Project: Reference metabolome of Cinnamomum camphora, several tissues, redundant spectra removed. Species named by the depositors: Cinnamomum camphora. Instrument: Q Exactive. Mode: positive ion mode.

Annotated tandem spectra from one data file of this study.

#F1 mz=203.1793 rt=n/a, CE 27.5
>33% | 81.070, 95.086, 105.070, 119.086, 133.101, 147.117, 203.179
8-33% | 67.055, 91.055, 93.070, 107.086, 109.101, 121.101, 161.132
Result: Ion formula C15H23+; adduct and structure open.
Annotated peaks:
67.055: C5H7+ loss of C10H16
81.070: C6H9+ loss of C9H14
91.055: C7H7+ loss of C8H16
93.070: C7H9+ loss of C8H14
95.086: C7H11+ loss of C8H12
105.070: C8H9+ loss of C7H14
107.086: C8H11+ loss of C7H12
109.101: C8H13+ loss of C7H10
119.086: C9H11+ loss of C6H12
121.101: C9H13+ loss of C6H10
133.101: C10H13+ loss of C5H10
147.117: C11H15+ loss of C4H8
161.132: C12H17+ loss of C3H6
203.179: C15H23+ (precursor)

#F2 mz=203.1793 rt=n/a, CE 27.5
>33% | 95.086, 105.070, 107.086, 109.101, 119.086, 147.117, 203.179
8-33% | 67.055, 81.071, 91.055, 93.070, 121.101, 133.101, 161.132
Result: Ion formula C15H23+; adduct and structure open.
Annotated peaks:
67.055: C5H7+ loss of C10H16
81.071: C6H9+ loss of C9H14
91.055: C7H7+ loss of C8H16
93.070: C7H9+ loss of C8H14
95.086: C7H11+ loss of C8H12
105.070: C8H9+ loss of C7H14
107.086: C8H11+ loss of C7H12
109.101: C8H13+ loss of C7H10
119.086: C9H11+ loss of C6H12
121.101: C9H13+ loss of C6H10
133.101: C10H13+ loss of C5H10
147.117: C11H15+ loss of C4H8
161.132: C12H17+ loss of C3H6
203.179: C15H23+ (precursor)

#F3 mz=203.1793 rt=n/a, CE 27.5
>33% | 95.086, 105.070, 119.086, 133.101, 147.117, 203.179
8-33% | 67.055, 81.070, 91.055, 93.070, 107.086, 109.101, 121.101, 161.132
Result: Ion formula C15H23+; adduct and structure open.
Annotated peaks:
67.055: C5H7+ loss of C10H16
81.070: C6H9+ loss of C9H14
91.055: C7H7+ loss of C8H16
93.070: C7H9+ loss of C8H14
95.086: C7H11+ loss of C8H12
105.070: C8H9+ loss of C7H14
107.086: C8H11+ loss of C7H12
109.101: C8H13+ loss of C7H10
119.086: C9H11+ loss of C6H12
121.101: C9H13+ loss of C6H10
133.101: C10H13+ loss of C5H10
147.117: C11H15+ loss of C4H8
161.132: C12H17+ loss of C3H6
203.179: C15H23+ (precursor)

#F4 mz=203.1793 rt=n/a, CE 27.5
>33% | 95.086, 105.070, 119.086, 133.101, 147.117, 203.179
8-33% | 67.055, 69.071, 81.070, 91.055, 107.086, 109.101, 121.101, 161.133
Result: Ion formula C15H23+; adduct and structure open.
Annotated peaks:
67.055: C5H7+ loss of C10H16
69.071: C5H9+ loss of C10H14
81.070: C6H9+ loss of C9H14
91.055: C7H7+ loss of C8H16
95.086: C7H11+ loss of C8H12
105.070: C8H9+ loss of C7H14
107.086: C8H11+ loss of C7H12
109.101: C8H13+ loss of C7H10
119.086: C9H11+ loss of C6H12
121.101: C9H13+ loss of C6H10
133.101: C10H13+ loss of C5H10
147.117: C11H15+ loss of C4H8
161.133: C12H17+ loss of C3H6
203.179: C15H23+ (precursor)

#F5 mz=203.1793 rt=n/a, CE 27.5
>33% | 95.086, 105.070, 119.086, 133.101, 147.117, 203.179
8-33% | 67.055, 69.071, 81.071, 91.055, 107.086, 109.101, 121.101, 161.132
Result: Ion formula C15H23+; adduct and structure open.
Annotated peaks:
67.055: C5H7+ loss of C10H16
69.071: C5H9+ loss of C10H14
81.071: C6H9+ loss of C9H14
91.055: C7H7+ loss of C8H16
95.086: C7H11+ loss of C8H12
105.070: C8H9+ loss of C7H14
107.086: C8H11+ loss of C7H12
109.101: C8H13+ loss of C7H10
119.086: C9H11+ loss of C6H12
121.101: C9H13+ loss of C6H10
133.101: C10H13+ loss of C5H10
147.117: C11H15+ loss of C4H8
161.132: C12H17+ loss of C3H6
203.179: C15H23+ (precursor)

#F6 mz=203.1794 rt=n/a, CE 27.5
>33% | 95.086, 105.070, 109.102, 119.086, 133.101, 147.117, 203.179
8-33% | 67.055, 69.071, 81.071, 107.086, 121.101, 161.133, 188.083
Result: Ion formula C15H23+; adduct and structure open.
Annotated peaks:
67.055: C5H7+ loss of C10H16
69.071: C5H9+ loss of C10H14
81.071: C6H9+ loss of C9H14
95.086: C7H11+ loss of C8H12
105.070: C8H9+ loss of C7H14
107.086: C8H11+ loss of C7H12
109.102: C8H13+ loss of C7H10
119.086: C9H11+ loss of C6H12
121.101: C9H13+ loss of C6H10
133.101: C10H13+ loss of C5H10
147.117: C11H15+ loss of C4H8
161.133: C12H17+ loss of C3H6
203.179: C15H23+ (precursor)

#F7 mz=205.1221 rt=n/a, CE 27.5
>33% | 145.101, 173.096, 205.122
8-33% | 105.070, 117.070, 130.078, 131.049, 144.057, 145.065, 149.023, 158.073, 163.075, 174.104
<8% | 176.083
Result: Ion formula C13H17O2+; adduct and structure open.
Annotated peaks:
105.070: C8H9+ loss of C5H8O2
117.070: C9H9+ loss of C4H8O2
130.078: C10H10+•
131.049: C9H7O+ loss of C4H10O
144.057: C10H8O+•
145.065: C10H9O+ loss of C3H8O
145.101: C11H13+ loss of C2H4O2
158.073: C11H10O+•
163.075: C10H11O2+ loss of C3H6
173.096: C12H13O+ loss of CH4O
174.104: C12H14O+•
176.083: C11H12O2+•
205.122: C13H17O2+ (precursor)

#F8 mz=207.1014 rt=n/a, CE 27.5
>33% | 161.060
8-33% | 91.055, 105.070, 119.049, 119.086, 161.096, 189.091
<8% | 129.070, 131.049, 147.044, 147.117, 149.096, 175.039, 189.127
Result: Ion formula C12H15O3+; adduct and structure open.
Annotated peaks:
91.055: C7H7+ loss of C5H8O3
105.070: C8H9+ loss of C4H6O3
119.049: C8H7O+ loss of C4H8O2
119.086: C9H11+ loss of C3H4O3
129.070: C10H9+ loss of C2H6O3
131.049: C9H7O+ loss of C3H8O2
147.044: C9H7O2+ loss of C3H8O
149.096: C10H13O+ loss of C2H2O2
161.060: C10H9O2+ loss of C2H6O
161.096: C11H13O+ loss of CH2O2
189.091: C12H13O2+ loss of H2O

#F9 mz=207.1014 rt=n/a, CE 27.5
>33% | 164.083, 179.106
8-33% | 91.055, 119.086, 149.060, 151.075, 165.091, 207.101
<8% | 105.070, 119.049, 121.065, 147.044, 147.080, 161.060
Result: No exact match. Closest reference: 3,4-Dimethoxycinnamic acid, COc1ccc(C=CC(=O)O)cc1OC ([M+H-H2O]+ 191.0703), shifted by +16.0313 (+CH4). That gives C12H15O3+. Treat the relationship as a lead only.
Annotated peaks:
91.055: C7H7+ loss of C5H8O3
105.070: C8H9+ loss of C4H6O3
119.049: C8H7O+ loss of C4H8O2
119.086: C9H11+ loss of C3H4O3
121.065: C8H9O+ loss of C4H6O2
147.044: C9H7O2+ loss of C3H8O
147.080: C10H11O+ loss of C2H4O2
149.060: C9H9O2+ loss of C3H6O
161.060: C10H9O2+ loss of C2H6O
164.083: C10H12O2+•
179.106: C11H15O2+ loss of CO
207.101: C12H15O3+ (precursor)

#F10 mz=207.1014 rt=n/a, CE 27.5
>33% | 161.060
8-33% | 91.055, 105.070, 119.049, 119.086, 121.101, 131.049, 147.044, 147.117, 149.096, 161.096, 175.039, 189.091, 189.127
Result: Ion formula C12H15O3+; adduct and structure open.
Annotated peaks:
91.055: C7H7+ loss of C5H8O3
105.070: C8H9+ loss of C4H6O3
119.049: C8H7O+ loss of C4H8O2
119.086: C9H11+ loss of C3H4O3
121.101: C9H13+ loss of C3H2O3
131.049: C9H7O+ loss of C3H8O2
147.044: C9H7O2+ loss of C3H8O
149.096: C10H13O+ loss of C2H2O2
161.060: C10H9O2+ loss of C2H6O
161.096: C11H13O+ loss of CH2O2
189.091: C12H13O2+ loss of H2O

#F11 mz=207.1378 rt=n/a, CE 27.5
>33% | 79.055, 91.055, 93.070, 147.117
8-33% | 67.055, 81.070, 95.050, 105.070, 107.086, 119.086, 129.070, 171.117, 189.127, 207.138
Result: Ion formula C13H19O2+; adduct and structure open.
Annotated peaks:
67.055: C5H7+ loss of C8H12O2
79.055: C6H7+ loss of C7H12O2
81.070: C6H9+ loss of C7H10O2
91.055: C7H7+ loss of C6H12O2
93.070: C7H9+ loss of C6H10O2
95.050: C6H7O+ loss of C7H12O
105.070: C8H9+ loss of C5H10O2
107.086: C8H11+ loss of C5H8O2
119.086: C9H11+ loss of C4H8O2
129.070: C10H9+ loss of C3H10O2
147.117: C11H15+ loss of C2H4O2
171.117: C13H15+ loss of 2 H2O
189.127: C13H17O+ loss of H2O
207.138: C13H19O2+ (precursor)

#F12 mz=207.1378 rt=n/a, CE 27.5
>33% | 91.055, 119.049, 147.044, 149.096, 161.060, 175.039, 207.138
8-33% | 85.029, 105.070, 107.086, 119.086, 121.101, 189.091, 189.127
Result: Ion formula C13H19O2+; adduct and structure open.
Annotated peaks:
85.029: C4H5O2+ loss of C9H14
91.055: C7H7+ loss of C6H12O2
105.070: C8H9+ loss of C5H10O2
107.086: C8H11+ loss of C5H8O2
119.049: C8H7O+ loss of C5H12O
119.086: C9H11+ loss of C4H8O2
121.101: C9H13+ loss of C4H6O2
149.096: C10H13O+ loss of C3H6O
189.127: C13H17O+ loss of H2O
207.138: C13H19O2+ (precursor)

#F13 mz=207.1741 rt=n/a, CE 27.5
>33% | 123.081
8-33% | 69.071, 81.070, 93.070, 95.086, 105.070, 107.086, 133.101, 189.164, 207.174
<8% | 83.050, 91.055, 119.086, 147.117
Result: Ion formula C14H23O+; adduct and structure open.
Annotated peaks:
69.071: C5H9+ loss of C9H14O
81.070: C6H9+ loss of C8H14O
83.050: C5H7O+ loss of C9H16
91.055: C7H7+ loss of C7H16O
93.070: C7H9+ loss of C7H14O
95.086: C7H11+ loss of C7H12O
105.070: C8H9+ loss of C6H14O
107.086: C8H11+ loss of C6H12O
119.086: C9H11+ loss of C5H12O
123.081: C8H11O+ loss of C6H12
133.101: C10H13+ loss of C4H10O
147.117: C11H15+ loss of C3H8O
189.164: C14H21+ loss of H2O
207.174: C14H23O+ (precursor)

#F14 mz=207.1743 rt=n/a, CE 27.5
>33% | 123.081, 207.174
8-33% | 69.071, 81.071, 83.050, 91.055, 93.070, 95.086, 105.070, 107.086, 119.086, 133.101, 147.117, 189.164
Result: Ion formula C14H23O+; adduct and structure open.
Annotated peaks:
69.071: C5H9+ loss of C9H14O
81.071: C6H9+ loss of C8H14O
83.050: C5H7O+ loss of C9H16
91.055: C7H7+ loss of C7H16O
93.070: C7H9+ loss of C7H14O
95.086: C7H11+ loss of C7H12O
105.070: C8H9+ loss of C6H14O
107.086: C8H11+ loss of C6H12O
119.086: C9H11+ loss of C5H12O
123.081: C8H11O+ loss of C6H12
133.101: C10H13+ loss of C4H10O
147.117: C11H15+ loss of C3H8O
189.164: C14H21+ loss of H2O
207.174: C14H23O+ (precursor)

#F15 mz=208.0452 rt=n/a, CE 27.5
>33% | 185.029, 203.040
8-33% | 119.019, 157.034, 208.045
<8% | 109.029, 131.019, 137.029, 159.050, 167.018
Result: Unassigned.

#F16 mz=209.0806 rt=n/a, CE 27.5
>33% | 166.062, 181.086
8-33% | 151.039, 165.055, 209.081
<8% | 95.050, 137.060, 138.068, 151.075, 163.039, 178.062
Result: Ion formula C11H13O4+; adduct and structure open.
Annotated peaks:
95.050: C6H7O+ loss of C5H6O3
137.060: C8H9O2+ loss of C3H4O2
151.039: C8H7O3+ loss of C3H6O
151.075: C9H11O2+ loss of C2H2O2
163.039: C9H7O3+ loss of C2H6O
165.055: C9H9O3+ loss of C2H4O
166.062: C9H10O3+•
181.086: C10H13O3+ loss of CO
209.081: C11H13O4+ (precursor)

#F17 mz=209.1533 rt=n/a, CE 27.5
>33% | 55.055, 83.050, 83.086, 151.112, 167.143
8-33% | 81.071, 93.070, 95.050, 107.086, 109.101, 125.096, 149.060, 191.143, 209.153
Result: Ion formula C13H21O2+; adduct and structure open.
Annotated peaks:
55.055: C4H7+ loss of C9H14O2
81.071: C6H9+ loss of C7H12O2
83.050: C5H7O+ loss of C8H14O
83.086: C6H11+ loss of C7H10O2
93.070: C7H9+ loss of C6H12O2
95.050: C6H7O+ loss of C7H14O
107.086: C8H11+ loss of C5H10O2
109.101: C8H13+ loss of C5H8O2
125.096: C8H13O+ loss of C5H8O
151.112: C10H15O+ loss of C3H6O
167.143: C11H19O+ loss of C2H2O
191.143: C13H19O+ loss of H2O
209.153: C13H21O2+ (precursor)

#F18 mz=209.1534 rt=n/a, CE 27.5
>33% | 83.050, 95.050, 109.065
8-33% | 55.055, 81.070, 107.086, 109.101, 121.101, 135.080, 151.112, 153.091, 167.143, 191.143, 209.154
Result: Ion formula C13H21O2+; adduct and structure open.
Annotated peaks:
55.055: C4H7+ loss of C9H14O2
81.070: C6H9+ loss of C7H12O2
83.050: C5H7O+ loss of C8H14O
95.050: C6H7O+ loss of C7H14O
107.086: C8H11+ loss of C5H10O2
109.065: C7H9O+ loss of C6H12O
109.101: C8H13+ loss of C5H8O2
121.101: C9H13+ loss of C4H8O2
135.080: C9H11O+ loss of C4H10O
151.112: C10H15O+ loss of C3H6O
153.091: C9H13O2+ loss of C4H8
167.143: C11H19O+ loss of C2H2O
191.143: C13H19O+ loss of H2O
209.154: C13H21O2+ (precursor)

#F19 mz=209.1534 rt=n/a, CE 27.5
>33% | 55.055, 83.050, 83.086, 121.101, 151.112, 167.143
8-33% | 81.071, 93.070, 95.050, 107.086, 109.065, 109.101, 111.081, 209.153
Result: Ion formula C13H21O2+; adduct and structure open.
Annotated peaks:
55.055: C4H7+ loss of C9H14O2
81.071: C6H9+ loss of C7H12O2
83.050: C5H7O+ loss of C8H14O
83.086: C6H11+ loss of C7H10O2
93.070: C7H9+ loss of C6H12O2
95.050: C6H7O+ loss of C7H14O
107.086: C8H11+ loss of C5H10O2
109.065: C7H9O+ loss of C6H12O
109.101: C8H13+ loss of C5H8O2
111.081: C7H11O+ loss of C6H10O
121.101: C9H13+ loss of C4H8O2
151.112: C10H15O+ loss of C3H6O
167.143: C11H19O+ loss of C2H2O
209.153: C13H21O2+ (precursor)

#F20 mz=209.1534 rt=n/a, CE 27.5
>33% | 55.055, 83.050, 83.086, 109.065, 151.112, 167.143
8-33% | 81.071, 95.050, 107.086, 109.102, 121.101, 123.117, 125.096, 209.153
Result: Ion formula C13H21O2+; adduct and structure open.
Annotated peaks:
55.055: C4H7+ loss of C9H14O2
81.071: C6H9+ loss of C7H12O2
83.050: C5H7O+ loss of C8H14O
83.086: C6H11+ loss of C7H10O2
95.050: C6H7O+ loss of C7H14O
107.086: C8H11+ loss of C5H10O2
109.065: C7H9O+ loss of C6H12O
109.102: C8H13+ loss of C5H8O2
121.101: C9H13+ loss of C4H8O2
123.117: C9H15+ loss of C4H6O2
125.096: C8H13O+ loss of C5H8O
151.112: C10H15O+ loss of C3H6O
167.143: C11H19O+ loss of C2H2O
209.153: C13H21O2+ (precursor)

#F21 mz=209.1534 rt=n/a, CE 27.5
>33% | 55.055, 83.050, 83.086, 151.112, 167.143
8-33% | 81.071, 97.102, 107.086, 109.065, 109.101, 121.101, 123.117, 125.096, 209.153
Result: Ion formula C13H21O2+; adduct and structure open.
Annotated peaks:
55.055: C4H7+ loss of C9H14O2
81.071: C6H9+ loss of C7H12O2
83.050: C5H7O+ loss of C8H14O
83.086: C6H11+ loss of C7H10O2
97.102: C7H13+ loss of C6H8O2
107.086: C8H11+ loss of C5H10O2
109.065: C7H9O+ loss of C6H12O
109.101: C8H13+ loss of C5H8O2
121.101: C9H13+ loss of C4H8O2
123.117: C9H15+ loss of C4H6O2
125.096: C8H13O+ loss of C5H8O
151.112: C10H15O+ loss of C3H6O
167.143: C11H19O+ loss of C2H2O
209.153: C13H21O2+ (precursor)

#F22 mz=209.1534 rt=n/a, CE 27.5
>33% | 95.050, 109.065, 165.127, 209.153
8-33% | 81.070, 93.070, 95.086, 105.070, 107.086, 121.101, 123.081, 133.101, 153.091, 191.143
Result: Ion formula C13H21O2+; adduct and structure open.
Annotated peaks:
81.070: C6H9+ loss of C7H12O2
93.070: C7H9+ loss of C6H12O2
95.050: C6H7O+ loss of C7H14O
95.086: C7H11+ loss of C6H10O2
105.070: C8H9+ loss of C5H12O2
107.086: C8H11+ loss of C5H10O2
109.065: C7H9O+ loss of C6H12O
121.101: C9H13+ loss of C4H8O2
123.081: C8H11O+ loss of C5H10O
133.101: C10H13+ loss of C3H8O2
153.091: C9H13O2+ loss of C4H8
165.127: C11H17O+ loss of C2H4O
191.143: C13H19O+ loss of H2O
209.153: C13H21O2+ (precursor)

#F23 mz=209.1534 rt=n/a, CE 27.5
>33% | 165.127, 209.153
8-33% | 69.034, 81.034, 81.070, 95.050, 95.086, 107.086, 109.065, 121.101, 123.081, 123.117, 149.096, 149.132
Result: Ion formula C13H21O2+; adduct and structure open.
Annotated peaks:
69.034: C4H5O+ loss of C9H16O
81.034: C5H5O+ loss of C8H16O
81.070: C6H9+ loss of C7H12O2
95.050: C6H7O+ loss of C7H14O
95.086: C7H11+ loss of C6H10O2
107.086: C8H11+ loss of C5H10O2
109.065: C7H9O+ loss of C6H12O
121.101: C9H13+ loss of C4H8O2
123.081: C8H11O+ loss of C5H10O
123.117: C9H15+ loss of C4H6O2
149.096: C10H13O+ loss of C3H8O
149.132: C11H17+ loss of C2H4O2
165.127: C11H17O+ loss of C2H4O
209.153: C13H21O2+ (precursor)

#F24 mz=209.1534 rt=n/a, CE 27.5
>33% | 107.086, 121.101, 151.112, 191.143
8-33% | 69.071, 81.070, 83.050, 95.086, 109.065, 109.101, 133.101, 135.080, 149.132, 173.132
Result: Ion formula C13H21O2+; adduct and structure open.
Annotated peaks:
69.071: C5H9+ loss of C8H12O2
81.070: C6H9+ loss of C7H12O2
83.050: C5H7O+ loss of C8H14O
95.086: C7H11+ loss of C6H10O2
107.086: C8H11+ loss of C5H10O2
109.065: C7H9O+ loss of C6H12O
109.101: C8H13+ loss of C5H8O2
121.101: C9H13+ loss of C4H8O2
133.101: C10H13+ loss of C3H8O2
135.080: C9H11O+ loss of C4H10O
149.132: C11H17+ loss of C2H4O2
151.112: C10H15O+ loss of C3H6O
173.132: C13H17+ loss of 2 H2O
191.143: C13H19O+ loss of H2O

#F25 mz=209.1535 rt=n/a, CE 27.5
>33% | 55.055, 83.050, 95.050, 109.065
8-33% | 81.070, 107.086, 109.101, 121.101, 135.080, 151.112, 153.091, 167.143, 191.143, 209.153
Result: Ion formula C13H21O2+; adduct and structure open.
Annotated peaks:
55.055: C4H7+ loss of C9H14O2
81.070: C6H9+ loss of C7H12O2
83.050: C5H7O+ loss of C8H14O
95.050: C6H7O+ loss of C7H14O
107.086: C8H11+ loss of C5H10O2
109.065: C7H9O+ loss of C6H12O
109.101: C8H13+ loss of C5H8O2
121.101: C9H13+ loss of C4H8O2
135.080: C9H11O+ loss of C4H10O
151.112: C10H15O+ loss of C3H6O
153.091: C9H13O2+ loss of C4H8
167.143: C11H19O+ loss of C2H2O
191.143: C13H19O+ loss of H2O
209.153: C13H21O2+ (precursor)

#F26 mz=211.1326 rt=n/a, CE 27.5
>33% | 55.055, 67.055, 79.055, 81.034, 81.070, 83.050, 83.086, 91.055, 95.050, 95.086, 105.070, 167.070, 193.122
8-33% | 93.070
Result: Ion formula C12H19O3+; adduct and structure open.
Possible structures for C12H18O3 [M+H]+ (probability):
2-furan-octanoic acid, O=C(O)CCCCCCCc1ccco1 0.47
other 0.53
Annotated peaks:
55.055: C4H7+ loss of C8H12O3
67.055: C5H7+ loss of C7H12O3
79.055: C6H7+ loss of C6H12O3
81.034: C5H5O+ loss of C7H14O2
81.070: C6H9+ loss of C6H10O3
83.050: C5H7O+ loss of C7H12O2
83.086: C6H11+ loss of C6H8O3
91.055: C7H7+ loss of C5H12O3
93.070: C7H9+ loss of C5H10O3
95.050: C6H7O+ loss of C6H12O2
95.086: C7H11+ loss of C5H8O3
105.070: C8H9+ loss of C4H10O3
167.070: C9H11O3+ loss of C3H8
193.122: C12H17O2+ loss of H2O

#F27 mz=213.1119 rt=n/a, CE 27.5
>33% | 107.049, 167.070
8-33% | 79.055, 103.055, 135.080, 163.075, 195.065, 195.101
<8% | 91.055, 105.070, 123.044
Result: Ion formula C11H17O4+; adduct and structure open. Likely class: Phenols.
Annotated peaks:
79.055: C6H7+ loss of C5H10O4
91.055: C7H7+ loss of C4H10O4
103.055: C8H7+ loss of C3H10O4
105.070: C8H9+ loss of C3H8O4
107.049: C7H7O+ loss of C4H10O3
123.044: C7H7O2+ loss of C4H10O2
135.080: C9H11O+ loss of C2H6O3
163.075: C10H11O2+ loss of CH6O2
167.070: C9H11O3+ loss of C2H6O
195.101: C11H15O3+ loss of H2O

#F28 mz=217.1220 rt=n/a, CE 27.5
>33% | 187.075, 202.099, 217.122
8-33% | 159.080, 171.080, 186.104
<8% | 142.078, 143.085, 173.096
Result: Ion formula C14H17O2+; adduct and structure open.
Annotated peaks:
143.085: C11H11+ loss of C3H6O2
159.080: C11H11O+ loss of C3H6O
171.080: C12H11O+ loss of C2H6O
173.096: C12H13O+ loss of C2H4O
186.104: C13H14O+•
187.075: C12H11O2+ loss of C2H6
202.099: C13H14O2+•
217.122: C14H17O2+ (precursor)

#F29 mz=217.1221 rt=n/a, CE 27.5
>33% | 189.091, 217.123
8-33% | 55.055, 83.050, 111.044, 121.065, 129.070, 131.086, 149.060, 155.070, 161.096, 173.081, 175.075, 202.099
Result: Ion formula C14H17O2+; adduct and structure open.
Annotated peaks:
55.055: C4H7+ loss of C10H10O2
83.050: C5H7O+ loss of C9H10O
111.044: C6H7O2+ loss of C8H10
121.065: C8H9O+ loss of C6H8O
129.070: C10H9+ loss of C4H8O2
131.086: C10H11+ loss of C4H6O2
149.060: C9H9O2+ loss of C5H8
161.096: C11H13O+ loss of C3H4O
175.075: C11H11O2+ loss of C3H6
189.091: C12H13O2+ loss of C2H4
202.099: C13H14O2+•
217.123: C14H17O2+ (precursor)

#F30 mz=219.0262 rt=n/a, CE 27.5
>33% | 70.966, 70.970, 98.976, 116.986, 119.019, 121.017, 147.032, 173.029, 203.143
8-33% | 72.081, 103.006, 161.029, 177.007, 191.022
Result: No confident match or formula.

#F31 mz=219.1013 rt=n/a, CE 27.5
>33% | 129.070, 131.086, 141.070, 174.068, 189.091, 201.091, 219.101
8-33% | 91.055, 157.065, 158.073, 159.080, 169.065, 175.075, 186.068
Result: Ion formula C13H15O3+; adduct and structure open.
Annotated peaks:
91.055: C7H7+ loss of C6H8O3
129.070: C10H9+ loss of C3H6O3
131.086: C10H11+ loss of C3H4O3
141.070: C11H9+ loss of C2H6O3
157.065: C11H9O+ loss of C2H6O2
158.073: C11H10O+•
159.080: C11H11O+ loss of C2H4O2
169.065: C12H9O+ loss of CH6O2
174.068: C11H10O2+•
175.075: C11H11O2+ loss of C2H4O
186.068: C12H10O2+•
189.091: C12H13O2+ loss of CH2O
201.091: C13H13O2+ loss of H2O
219.101: C13H15O3+ (precursor)

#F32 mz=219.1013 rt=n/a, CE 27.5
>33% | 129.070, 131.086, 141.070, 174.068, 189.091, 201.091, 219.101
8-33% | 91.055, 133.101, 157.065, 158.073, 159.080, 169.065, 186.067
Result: Ion formula C13H15O3+; adduct and structure open.
Annotated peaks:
91.055: C7H7+ loss of C6H8O3
129.070: C10H9+ loss of C3H6O3
131.086: C10H11+ loss of C3H4O3
133.101: C10H13+ loss of C3H2O3
141.070: C11H9+ loss of C2H6O3
157.065: C11H9O+ loss of C2H6O2
158.073: C11H10O+•
159.080: C11H11O+ loss of C2H4O2
169.065: C12H9O+ loss of CH6O2
174.068: C11H10O2+•
186.067: C12H10O2+•
189.091: C12H13O2+ loss of CH2O
201.091: C13H13O2+ loss of H2O
219.101: C13H15O3+ (precursor)

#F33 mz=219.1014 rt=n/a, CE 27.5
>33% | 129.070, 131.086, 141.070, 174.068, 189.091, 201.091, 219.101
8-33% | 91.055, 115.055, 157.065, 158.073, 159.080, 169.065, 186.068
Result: Ion formula C13H15O3+; adduct and structure open.
Annotated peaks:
91.055: C7H7+ loss of C6H8O3
115.055: C9H7+ loss of C4H8O3
129.070: C10H9+ loss of C3H6O3
131.086: C10H11+ loss of C3H4O3
141.070: C11H9+ loss of C2H6O3
157.065: C11H9O+ loss of C2H6O2
158.073: C11H10O+•
159.080: C11H11O+ loss of C2H4O2
169.065: C12H9O+ loss of CH6O2
174.068: C11H10O2+•
186.068: C12H10O2+•
189.091: C12H13O2+ loss of CH2O
201.091: C13H13O2+ loss of H2O
219.101: C13H15O3+ (precursor)
